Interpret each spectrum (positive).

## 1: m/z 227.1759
[83.0856,43] "C6H11+", [100.1123,999] "C6H14N+", [209.1647,258] "C12H21N2O+", [227.1754,559] "C12H23N2O2+ precursor"
-> Composition C12H23N2O2+; not identified further. RT 180 s.

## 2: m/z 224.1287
[58.0654,89] "C3H8N+", [72.9372,58], [79.0543,57] "C6H7+", [93.0702,187] "C7H9+", [113.9639,140], [121.0650,145] "C8H9O+", [141.9587,190], [159.9691,222], [165.0546,342] "C9H9O3+", [224.1283,999] "C12H18NO3+ precursor"
-> Composition C12H18NO3+; not identified further. RT 183 s.

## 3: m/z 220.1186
[90.0552,464], [97.0651,181] "C6H9O+", [121.0650,275] "C8H9O+", [125.0598,172] "C7H9O2+", [139.0753,385] "C8H11O2+", [149.0598,282] "C9H9O2+", [167.0701,326] "C9H11O3+", [185.0808,999] "C9H13O4+", [203.0912,870] "C9H15O5+", [220.1172,211] "C9H18NO5+ precursor"
-> Composition C9H18NO5+; not identified further. RT 173 s.

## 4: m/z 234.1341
[72.0444,69] "C3H6NO+", [90.0552,999] "C3H8NO2+", [99.0807,82] "C6H11O+", [109.0651,135] "C7H9O+", [116.0344,114] "C4H6NO3+", [138.0913,104] "C8H12NO+", [198.1123,334] "C10H16NO3+", [216.1229,257] "C10H18NO4+", [217.1072,96] "C10H17O5+", [234.1313,418] "C10H20NO5+ precursor"
-> Composition C10H20NO5+; not identified further. RT 177 s.

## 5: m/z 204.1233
[81.0700,99] "C6H9+", [109.0651,999] "C7H9O+", [111.0443,77] "C6H7O2+", [123.0805,210] "C8H11O+", [127.0754,73] "C7H11O2+", [141.0909,97] "C8H13O2+", [159.0553,95], [169.0859,953] "C9H13O3+", [186.0550,54], [187.0963,55] "C9H15O4+"
-> Composition C9H18NO4+; not identified further. Likely class: Lactones. RT 187 s.

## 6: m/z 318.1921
[74.0964,182] "C4H12N+", [86.0966,389] "C5H12N+", [100.0757,133] "C5H10NO+", [102.0919,138] "C5H12NO+", [118.0865,999] "C5H12NO2+", [123.1169,369] "C9H15+", [200.1639,467] "C11H22NO2+", [283.1180,155], [300.1812,205] "C15H26NO5+", [318.1934,148] "C15H28NO6+ precursor"
-> Ion C15H28NO6+, likely [M+H]+ of C15H27NO6; structure open. RT 174 s.

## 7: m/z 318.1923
[97.1015,999] "C7H13+", [101.0601,110] "C5H9O2+", [103.0394,401] "C4H7O3+", [121.1014,345] "C9H13+", [125.0598,267] "C7H9O2+", [141.0909,93] "C8H13O2+", [181.1221,164] "C11H17O2+", [183.1015,188] "C10H15O3+", [199.1329,102] "C11H19O3+", [301.1644,242] "C15H25O6+"
-> Ion formula probably C15H28NO6+. RT 186 s.

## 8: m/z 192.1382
[58.0653,143] "C3H8N+", [105.0701,102] "C8H9+", [133.0647,523] "C9H9O+", [192.1380,999] "C12H18NO+ precursor"
-> Composition C12H18NO+; not identified further. RT 181 s.
Possible structures for C12H18NO [M]+ (probability): (4-acetylphenyl)methyl-trimethylazanium, CC(=O)c1ccc(C[N+](C)(C)C)cc1 30%; not listed 70%

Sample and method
Species named by the depositors: Cyanobacteria
Acquired on: Q Exactive
Study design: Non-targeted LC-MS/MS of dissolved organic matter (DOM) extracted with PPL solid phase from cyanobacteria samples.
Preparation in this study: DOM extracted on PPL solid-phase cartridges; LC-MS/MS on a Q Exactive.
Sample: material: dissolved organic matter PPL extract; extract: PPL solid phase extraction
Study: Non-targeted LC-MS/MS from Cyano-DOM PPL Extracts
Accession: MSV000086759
